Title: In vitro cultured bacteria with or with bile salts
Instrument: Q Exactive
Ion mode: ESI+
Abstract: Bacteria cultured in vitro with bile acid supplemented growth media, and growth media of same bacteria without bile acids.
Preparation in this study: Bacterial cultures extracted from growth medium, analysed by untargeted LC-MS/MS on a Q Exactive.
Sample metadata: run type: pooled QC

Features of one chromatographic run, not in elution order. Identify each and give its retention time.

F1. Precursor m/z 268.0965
268.097 999 C16H14NO3+ precursor
212.107 106 C14H14NO+ loss of C2O2
184.112 34 C13H14N+ loss of C3O3
213.111 15
240.102 11 C15H14NO2+ loss of CO
Annotation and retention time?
Composition C16H14NO3+; not identified further. Class: Coumarins and derivatives. Possibly formed in the source. tR 4.6 min.

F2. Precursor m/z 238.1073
238.107 999 C12H16NO4+ precursor
220.097 363 C12H14NO3+ loss of H2O
90.977 79
221.100 57
89.060 42 C4H9O2+
176.108 38 C11H14NO+ loss of CH2O3
71.997 37
79.995 37
164.107 36 C10H14NO+ loss of C2H2O3
84.044 35 C4H6NO+
140.146 34
100.898 31
Which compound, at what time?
Composition C12H16NO4+; not identified further. tR 0.3 min.

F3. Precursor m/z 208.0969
208.097 999 C11H14NO3+ precursor
180.102 138 C10H14NO2+ loss of CO
84.960 118
162.091 100 C10H12NO+ loss of CH2O2
184.970 68
94.065 38 C6H8N+
143.997 37
190.087 34 C11H12NO2+ loss of H2O
192.066 29 C10H10NO3+ loss of CH4
120.081 27 C8H10N+ loss of C3H4O3
150.055 27 C8H8NO2+ loss of C3H6O
164.070 26 C9H10NO2+ loss of C2H4O
109.876 23
147.109 23
89.033 21
152.107 21 C9H14NO+ loss of C2O2
71.007 21
50.922 20
58.066 18 C3H8N+
Annotation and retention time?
Composition C11H14NO3+; not identified further. tR 0.5 min.
Ranked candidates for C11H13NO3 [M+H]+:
6,9-dimethyl-2,3,4,5-tetrahydro-1,5-benzoxazepine-7,8-dione, CC1=C2NCCCOC2=C(C)C(=O)C1=O: 0.08
6-hydroxy-2,2,4-trimethyl-1,4-benzoxazin-3-one, CN1C(=O)C(C)(C)Oc2ccc(O)cc21: 0.03
not listed: 0.89

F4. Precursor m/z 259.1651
214.107 999 C10H16NO4+ loss of C2H7N
101.060 428 C5H9O2+
114.055 180 C5H8NO2+
196.097 135 C10H14NO3+ loss of C2H9NO
179.115 87
215.111 76
237.908 75
232.073 72
143.118 68 C7H15N2O+
69.921 61
73.004 53
53.053 49
Which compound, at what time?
Composition C12H23N2O4+; not identified further. tR 0.5 min.

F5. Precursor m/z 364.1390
318.097 999 C16H16NO6+ loss of C2H6O
228.066 582 C13H10NO3+
256.097 456 C15H14NO3+
274.108 422 C15H16NO4+ loss of C3H6O3
188.107 420 C12H14NO+
246.077 243 C13H12NO4+
178.087 230 C10H12NO2+
336.108 214 C16H18NO7+ loss of C2H4
319.100 153
91.890 122
346.129 106 C18H20NO6+ loss of H2O
228.102 103 C14H14NO2+
364.140 103 C18H22NO7+ precursor
160.036 74
197.207 74
192.779 72
89.894 63
69.969 58
Annotation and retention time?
C18H22NO7+; most likely C18H21NO7 as [M+H]+. No structure assigned. tR 2.4 min.

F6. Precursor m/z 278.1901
278.190 999 C20H24N+ precursor
233.132 348 C18H17+ loss of C2H7N
91.054 341 C7H7+ benzyl/tropylium
105.070 270 C8H9+
117.070 257 C9H9+
191.086 109 C15H11+ loss of C5H13N
84.081 88 C5H10N+
155.086 76 C12H11+
234.136 73
218.109 53 C17H14+•
205.102 50 C16H13+ (piece *C=C1c2ccccc2CCc2ccccc21)
58.066 34 C3H8N+ dimethyliminium
129.070 25 C10H9+
106.073 24
178.078 24
179.086 24 C14H11+ loss of C6H13N
92.058 23
118.073 22
192.089 19
141.070 12 C11H9+
193.102 11 C15H13+ loss of C5H11N
204.094 9
Identity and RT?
Putatively Amitriptyline (C20H23N, [M+H]+): CN(C)CCC=C1c2ccccc2CCc2ccccc21. Class: Benzenoids > Dibenzocycloheptenes. tR 3.7 min.

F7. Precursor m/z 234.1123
234.112 999 C13H16NO3+ precursor
204.102 447 C12H14NO2+ loss of CH2O
176.107 134 C11H14NO+ loss of C2H2O2
206.118 56 C12H16NO2+ loss of CO
205.106 50
88.022 26
59.037 17
51.037 14
Identity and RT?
C13H16NO3+; most likely C13H15NO3 as [M+H]+. No structure assigned. tR 1.4 min.

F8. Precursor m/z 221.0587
221.059 999 C10H10ClN4+ precursor
186.090 431 C10H10N4+•
185.083 155 C10H9N4+ loss of HCl
187.094 36
108.068 35
90.977 32
107.060 14
169.064 13
Identity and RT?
C10H10ClN4+; most likely C10H9ClN4 as [M+H]+. No structure assigned. tR 0.9 min.
Ranked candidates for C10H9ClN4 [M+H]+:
4-N-(5-chloropyrimidin-2-yl)benzene-1,4-diamine, Nc1ccc(Nc2ncc(Cl)cn2)cc1: 0.27
Nc1ccc(Nc2nccc(Cl)n2)cc1 (in silico): 0.12
4-N-(6-chloropyridazin-3-yl)benzene-1,4-diamine, Nc1ccc(Nc2ccc(Cl)nn2)cc1: 0.03
not listed: 0.58

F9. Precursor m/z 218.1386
86.096 999 C5H12N+
182.118 459 C10H16NO2+ loss of 2 H2O
155.082 181
200.128 180 C10H18NO3+ loss of H2O
82.945 104
176.973 86
128.951 63
76.996 58
192.026 54
93.907 53
Identity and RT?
Composition C10H20NO4+; not identified further. tR 0.3 min.

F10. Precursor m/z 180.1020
180.102 999 C10H14NO2+ precursor
162.091 114 C10H12NO+ loss of H2O
136.112 14 C9H14N+ loss of CO2
111.968 13
163.095 12
134.097 11 C9H12N+ loss of CH2O2
108.081 8 C7H10N+ loss of C3H4O2
What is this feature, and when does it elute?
C10H14NO2+; most likely C10H13NO2 as [M+H]+. No structure assigned. tR 2.7 min.

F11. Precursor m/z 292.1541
292.154 999 C16H22NO4+ precursor
228.102 208 C14H14NO2+ loss of C2H8O2
200.107 142 C13H14NO+ loss of C3H8O3
274.144 84 C16H20NO3+ loss of H2O
71.984 56
144.944 53
90.977 50
73.965 49
Identity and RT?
Composition C16H22NO4+; not identified further. tR 2.9 min.
Ranked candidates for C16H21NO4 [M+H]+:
COC1OC(OC)C2C(c3c(C)cc(C)cc3C)=NOC12: 0.26
not listed: 0.74

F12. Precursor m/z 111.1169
69.070 999 C5H9+ loss of C3H6
55.055 255 C4H7+ loss of C4H8
88.004 85
70.074 50
70.065 49
87.004 47
96.081 40
67.055 40
89.002 34
70.942 33
97.010 29
83.049 29
111.117 24 C8H15+ precursor
83.086 22
53.003 20
What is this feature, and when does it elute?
Composition C8H15+; not identified further. tR 2.2 min.

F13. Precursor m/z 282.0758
282.076 999 C16H12NO4+ precursor
238.086 697 C15H12NO2+ loss of CO2
239.090 117
210.055 81 C13H8NO2+ loss of C3H4O2
210.092 45 C14H12NO+ loss of C2O3
182.060 16
Which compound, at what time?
Composition C16H12NO4+; not identified further. tR 0.5 min.

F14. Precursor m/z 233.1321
233.132 999 C18H17+ precursor
91.054 522 C7H7+
105.070 281 C8H9+
117.070 214 C9H9+
205.102 127 C16H13+ loss of C2H4
218.109 119 C17H14+•
191.086 115 C15H11+ loss of C3H6
155.086 95 C12H11+ loss of C6H6
96.922 55
92.058 39
178.078 35
129.070 31 C10H9+
203.086 30 C16H11+ loss of C2H6
219.112 27
204.093 23
164.930 22
151.032 21
106.073 20
192.088 18
231.117 14
206.104 14
118.073 13
What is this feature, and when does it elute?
Composition C18H17+; not identified further. tR 3.8 min.

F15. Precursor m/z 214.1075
101.060 999 C5H9O2+
114.055 300 C5H8NO2+
83.049 183 C5H7O+
214.108 140 C10H16NO4+ precursor
88.076 110 C4H10NO+
98.060 110 C5H8NO+
196.098 92 C10H14NO3+ loss of H2O
100.112 82 C6H14N+
126.055 77 C6H8NO2+ loss of C4H8O2
72.081 73 C4H10N+
138.092 63 C8H12NO+ loss of C2H4O3
102.063 47
86.097 45 C5H12N+
70.066 41 C4H8N+
89.079 40
55.055 40
86.060 37
168.799 35
136.855 34
147.964 33
77.096 32
60.032 28
Identity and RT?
Composition C10H16NO4+; not identified further. tR 0.5 min.

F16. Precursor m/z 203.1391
129.139 999 C7H17N2+ loss of C2H2O3
86.097 957 C5H12N+
132.102 933 C6H14NO2+ loss of C3H5NO
112.112 878 C7H14N+ loss of C2H5NO3
60.045 487 C2H6NO+
176.107 239
90.977 169
128.951 157
133.106 126
162.007 112
84.081 101 C5H10N+
84.960 91
143.156 89
130.142 88
113.116 82
157.134 77 C8H17N2O+ loss of CH2O2
170.912 69
72.889 64
143.997 63
58.066 62 C3H8N+
152.945 62
59.011 56
Identity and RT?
C9H19N2O3+; most likely C9H18N2O3 as [M+H]+. No structure assigned. Class: Carboxylic acids and derivatives. tR 0.6 min.
Ranked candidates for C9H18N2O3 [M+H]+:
Ala-Ile, CCC(C)C(NC(=O)C(C)N)C(=O)O: 0.19
Ala-Leu, CC(C)CC(NC(=O)C(C)N)C(=O)O: 0.13
not listed: 0.68

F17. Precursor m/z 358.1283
211.099 999 C14H13NO+•
314.139 546 C18H20NO4+ loss of CO2
358.128 178 C19H20NO6+ precursor
286.107 133 C16H16NO4+ loss of C3H4O2
212.103 133
315.142 120
285.099 99
284.092 67 C16H14NO4+ loss of C3H6O2
238.956 42
57.982 35
322.734 33
88.945 32
240.102 32
322.693 31
86.096 30
167.822 29
Identity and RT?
Ion C19H20NO6+; neutral C19H19NO6, RDBE 11; structure open. tR 2.3 min.

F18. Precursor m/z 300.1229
268.097 999 C16H14NO3+ loss of CH4O
286.107 592 C16H16NO4+ loss of CH2
269.100 176
287.111 104
Annotation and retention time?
C17H18NO4+; most likely C17H17NO4 as [M+H]+. No structure assigned. Class: Coumarins and derivatives. tR 4.3 min.
Ranked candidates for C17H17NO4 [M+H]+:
COC(=O)c1cc2cc3c4c(c2oc1=O)CCCN4CCC3 (in silico): 0.20
not listed: 0.80
